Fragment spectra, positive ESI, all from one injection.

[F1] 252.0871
177.0548 100.0 (C10H9O3+ loss of C2H5NO2) / 145.0286 24.4 (C9H5O2+) / 178.0583 11.8 / 146.0320 2.1
Call: The ion is C12H14NO5+. Estimated probability 0.99. It comes off at 5.7 min. CE 35.

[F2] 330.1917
151.0755 100.0 (C9H11O2+) / 85.0285 81.8 (C4H5O2+) / 123.0806 78.2 (C8H11O+) / 330.1917 72.9 (C16H28NO6+ precursor) / 60.0808 28.7 (C3H10N+) / 169.0862 21.5 (C9H13O3+) /
253.1076 18.4 (C13H17O5+ loss of C3H11NO) / 105.0700 12.0 (C8H9+) / 95.0856 10.6 (C7H11+) / 144.1021 8.7 (C7H14NO2+) / 152.0790 8.5 / 124.0838 6.8 /
141.0911 5.7 (C8H13O2+) / 133.0652 5.1 (C9H9O+) / 81.0699 5.0 (C6H9+) / 225.1126 4.2 (C12H17O4+) / 86.0318 3.5 / 254.1106 2.5 /
187.0965 2.3 / 271.1179 2.2
Call: Lipid: CAR 9:2;O2 (C16H27NO6, [M+H]+). It comes off at 5.7 min. CE 35.

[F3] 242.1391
86.0965 100.0 / 125.0599 90.7 (C7H9O2+) / 132.1021 73.1 / 84.0445 68.4 / 161.0964 40.2 (C11H13O+ loss of CH7NO3) / 197.1287 39.8 /
225.1125 31.2 (C12H17O4+ loss of NH3) / 69.0700 29.4 (C5H9+) / 130.0501 29.2 / 143.0704 28.1 (C7H11O3+ loss of C5H9NO) / 165.0913 27.3 (C10H13O2+ loss of C2H7NO2) / 183.1019 26.0 (C10H15O3+ loss of C2H5NO) /
179.1070 24.5 (C11H15O2+ loss of CH5NO2) / 119.0857 20.7 (C9H11+) / 97.0650 20.2 (C6H9O+) / 189.0914 18.8 (C12H13O2+ loss of 2 H2O + NH3) / 109.0286 17.5 (C6H5O2+) / 129.0660 14.9 /
133.1007 12.3 (C10H13+) / 207.1017 11.3 (C12H15O3+ loss of H2O + NH3) / 111.0442 10.2 (C6H7O2+) / 137.0964 8.9 (C9H13O+) / 81.0336 8.6 (C5H5O+) / 123.0808 8.4 (C8H11O+) /
126.0635 6.9 / 141.0662 6.5 / 162.0997 6.3 / 91.0545 6.3 (C7H7+) / 115.0752 6.3 (C6H11O2+) / 117.0701 6.2 (C9H9+) /
226.1158 6.0 / 79.0544 5.5 (C6H7+) / 147.0810 5.3 (C10H11O+ loss of C2H9NO3) / 121.1014 5.1 (C9H13+) / 87.1000 4.7 / 198.1324 4.6
Call: The ion is C12H20NO4+. Estimated probability 0.97. It comes off at 5.7 min. CE 35.

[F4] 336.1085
160.0759 100.0 (C10H10NO+) / 85.0285 14.6 (C4H5O2+) / 184.0759 12.7 (C12H10NO+) / 113.0235 11.8 (C5H5O3+) / 161.0794 11.7 / 143.0493 9.5 (C10H7O+) /
159.0683 8.2 / 225.0787 5.8 / 141.0185 5.8 (C6H5O4+) / 73.0285 4.6 (C3H5O2+) / 159.0293 3.3 / 202.0865 3.2 /
158.0604 3.0 / 131.0342 2.6
Call: Likely formula C16H17NO7 ([M+H]+, ion C16H18NO7+). Likely class: Organooxygen compounds. Estimated probability 1.00. It comes off at 5.8 min. CE 35.
Candidates for C16H17NO7 [M+H]+, with the chance of each: Nc1c(OC2OC(C(=O)O)C(O)C(O)C2O)ccc2ccccc12 (0.10); not listed (0.90)

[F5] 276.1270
163.0757 100.0 (C10H11O2+) / 181.0862 84.8 (C10H13O3+ loss of C2H9NOS) / 135.0806 58.5 (C9H11O+) / 199.0969 23.8 (C10H15O4+ loss of C2H7NS) / 153.0912 18.2 (C9H13O2+) / 121.0650 17.2 (C8H9O+) /
93.0701 16.0 (C7H9+) / 259.1001 15.7 (C12H19O4S+ loss of NH3) / 117.0701 10.4 (C9H9+) / 164.0790 10.1 / 182.0898 9.9 / 136.0839 7.6 /
91.0544 3.8 / 200.1008 3.5 / 213.0584 3.3 / 107.0859 3.3 / 260.1036 2.6 / 107.0494 2.5 /
119.0857 2.1
Call: The ion is C12H22NO4S+. Estimated probability 0.99. It comes off at 5.7 min. CE 35.

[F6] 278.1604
225.1127 100.0 (C12H17O4+ loss of 2 H2O + NH3) / 149.0235 91.0 (C8H5O3+) / 125.0599 59.8 (C7H9O2+) / 243.1231 58.6 (C12H19O5+ loss of H2O + NH3) / 207.1019 38.8 (C12H15O3+ loss of H9NO3) / 189.0913 29.3 (C12H13O2+ loss of H11NO4) /
179.1070 26.4 (C11H15O2+ loss of CH9NO4) / 148.1123 26.3 / 175.1230 23.7 / 161.0970 23.1 (C11H13O+) / 183.1018 22.2 (C10H15O3+ loss of C2H9NO3) / 165.0913 21.5 (C10H13O2+) /
57.0699 17.6 (C4H9+) / 109.0286 16.3 (C6H5O2+) / 122.0600 14.1 / 147.0808 13.0 (C10H11O+) / 82.0652 12.1 / 226.1158 11.7 /
143.0706 11.3 (C7H11O3+) / 191.1181 10.6 / 133.1013 10.0 (C10H13+) / 129.0547 9.4 (C6H9O3+) / 134.0967 9.2 / 84.0809 8.6 /
163.0755 8.2 (C10H11O2+) / 137.0962 8.1 (C9H13O+) / 98.0602 7.9 / 208.1049 7.9 / 120.0118 7.9 / 244.1268 7.7 /
192.1023 7.5 (C11H14NO2+ loss of CH10O4) / 104.0531 7.5 / 119.0858 7.5 (C9H11+) / 85.0285 7.4 (C4H5O2+) / 146.0966 7.4 / 197.1175 6.7 (C11H17O3+ loss of CH7NO3)
Call: The ion is C12H24NO6+. Estimated probability 0.99. It comes off at 5.8 min. CE 35.

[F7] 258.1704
85.0285 100.0 (C4H5O2+) / 199.0968 30.9 (C10H15O4+ loss of C3H9N) / 258.1704 25.4 (C13H24NO4+ precursor) / 97.0649 19.1 (C6H9O+) / 60.0808 6.6 (C3H10N+) / 115.0754 5.1 (C6H11O2+) /
86.0319 4.4 / 200.1002 3.7 / 144.1021 2.4 / 55.0180 2.1
Call: [M+H]+ of CAR 6:1, C13H23NO4 (rule-based lipid annotation). It comes off at 5.6 min. CE 35.

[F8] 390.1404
179.0705 100.0 (C10H11O3+) / 197.0812 47.7 (C10H13O4+) / 180.0738 11.3 / 137.0599 6.3 (C8H9O2+) / 151.0755 5.1 (C9H11O2+) / 198.0849 4.4 /
149.0237 4.2 (C8H5O3+) / 141.0186 3.0 / 85.0285 3.0 / 113.0236 2.5 / 215.0813 2.0
Call: Likely formula C16H20O10 ([M+NH4]+, ion C16H24NO10+). Likely class: Organooxygen compounds. Estimated probability 1.00. It comes off at 5.7 min. CE 35.
Candidates for C16H20O10 [M+NH4]+, with the chance of each: COc1cc(O)cc(CCC(=O)OC2OC(C(=O)O)C(O)C(O)C2O)c1 (0.18); not listed (0.82)

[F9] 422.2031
193.1226 100.0 (C12H17O2+) / 147.1171 73.5 (C11H15+) / 175.1120 65.3 (C12H15O+) / 133.1014 54.8 (C10H13+) / 131.0857 41.4 (C10H11+) / 211.1331 28.1 (C12H19O3+) /
141.0182 14.0 (C6H5O4+) / 167.1070 12.3 (C10H15O2+) / 194.1263 11.5 / 176.1154 10.0 / 148.1205 9.7 / 105.0700 9.3 (C8H9+) /
119.0855 8.8 (C9H11+) / 157.1015 8.8 (C12H13+) / 165.1273 6.9 (C11H17O+) / 134.1048 6.2 / 85.0286 6.1 (C4H5O2+) / 127.0757 5.8 (C7H11O2+) /
113.0236 5.4 (C5H5O3+) / 153.0914 5.4 (C9H13O2+) / 151.1120 5.2 (C10H15O+) / 133.0651 5.0 (C9H9O+) / 132.0890 4.9 / 151.0755 4.5 (C9H11O2+) /
159.0291 4.5 (C6H7O5+) / 135.0807 4.2 (C9H11O+) / 93.0699 3.7 / 149.0964 3.5 / 181.0860 3.3 / 95.0858 2.7 /
247.1309 2.5 / 121.1014 2.5 / 91.0545 2.4 / 73.0285 2.2 / 212.1373 2.1 / 147.0807 2.0
Call: Likely formula C18H28O10 ([M+NH4]+, ion C18H32NO10+). Estimated probability 0.97. It comes off at 5.8 min. CE 35.

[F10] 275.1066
116.0707 100.0 (C5H10NO2+) / 104.0530 28.4 (C4H10NS+) / 70.0652 17.2 (C4H8N+) / 117.0740 5.8 / 195.1019 4.8 (C11H15O3+ loss of H4N2OS) / 56.0496 4.5 (C3H6N+) /
227.1029 2.9 / 61.0107 2.9
Call: Likely formula C11H18N2O4S ([M+H]+, ion C11H19N2O4S+). Likely class: Carboxylic acids and derivatives. Estimated probability 1.00. It comes off at 5.6 min. CE 35.
Candidates for C11H18N2O4S [M+H]+, with the chance of each: CSCCC(NC=O)C(=O)N1CCCC1C(=O)O (in silico) (0.23); not listed (0.77)

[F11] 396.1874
167.1069 100.0 (C10H15O2+) / 149.0963 90.6 (C10H13O+) / 107.0857 42.0 (C8H11+) / 121.1013 37.7 (C9H13+) / 97.0649 19.6 (C6H9O+) / 141.0185 18.4 (C6H5O4+) /
185.1176 14.0 (C10H17O3+) / 93.0699 12.0 (C7H9+) / 150.0997 10.0 / 168.1104 10.0 / 127.0755 8.1 (C7H11O2+) / 131.0856 7.4 (C10H11+) /
139.1119 7.0 (C9H15O+) / 57.0336 6.5 (C3H5O+) / 79.0543 5.3 (C6H7+) / 105.0702 5.2 (C8H9+) / 71.0493 5.0 (C4H7O+) / 69.0700 4.6 (C5H9+) /
203.1281 4.4 (C10H19O4+) / 125.0600 3.6 / 99.0442 3.1 / 122.1048 3.0 / 149.1328 2.7 / 95.0856 2.6 /
108.0890 2.5 / 95.0492 2.5 / 85.0286 2.4 / 111.0807 2.4 / 89.0601 2.3
Call: Likely formula C16H26O10 ([M+NH4]+, ion C16H30NO10+). Estimated probability 0.99. It comes off at 5.7 min. CE 35.

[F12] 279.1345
148.1123 100.0 (C10H14N+) / 175.1233 91.3 (C11H15N2+) / 122.0602 49.5 (C7H8NO+) / 82.0652 41.6 (C5H8N+) / 128.0708 31.7 (C6H10NO2+) / 134.0967 31.4 (C9H12N+) /
191.1182 30.0 (C11H15N2O+ loss of C3H4O3) / 146.0968 27.4 (C10H12N+) / 192.1024 22.0 (C11H14NO2+ loss of C3H5NO2) / 84.0809 18.9 (C5H10N+) / 163.1232 17.6 (C10H15N2+) / 148.0759 16.0 (C9H10NO+) /
94.0652 14.4 (C6H8N+) / 237.1242 14.1 (C12H17N2O3+ loss of C2H2O) / 174.0917 12.5 (C11H12NO+) / 176.1268 12.4 / 120.0809 11.4 (C8H10N+) / 158.0967 11.4 (C11H12N+) /
209.1289 11.2 (C11H17N2O2+ loss of C3H2O2) / 130.0865 10.8 (C6H12NO2+) / 176.1076 10.3 (C11H14NO+) / 85.0286 9.5 (C4H5O2+) / 149.1156 9.5 / 161.1075 8.4 (C10H13N2+) /
219.1135 8.3 (C12H15N2O2+ loss of C2H4O2) / 124.0759 7.4 (C7H10NO+) / 96.0809 7.1 (C6H10N+) / 164.1073 6.8 (C10H14NO+) / 60.0445 6.6 (C2H6NO+) / 74.0239 6.4 (C2H4NO2+) /
110.0603 6.0 (C6H8NO+) / 149.0238 6.0 (C8H5O3+) / 126.0917 5.5 (C7H12NO+) / 170.0816 5.4 (C8H12NO3+) / 162.0919 4.9 (C10H12NO+) / 173.1078 4.5 (C11H13N2+)
Call: Ion formula probably C14H19N2O4+. Estimated probability 0.52. It comes off at 5.7 min. CE 35.

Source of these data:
Mass spectrometer: Thermo Orbitrap Exploris 480
Run type: pooled QC
This injection: sample source: Solvent Mixture; chromatography: Reversed phase; ACQUITY UPLC HSS C18 (100 x 2.1mm,1.8um); material: Urine
Project: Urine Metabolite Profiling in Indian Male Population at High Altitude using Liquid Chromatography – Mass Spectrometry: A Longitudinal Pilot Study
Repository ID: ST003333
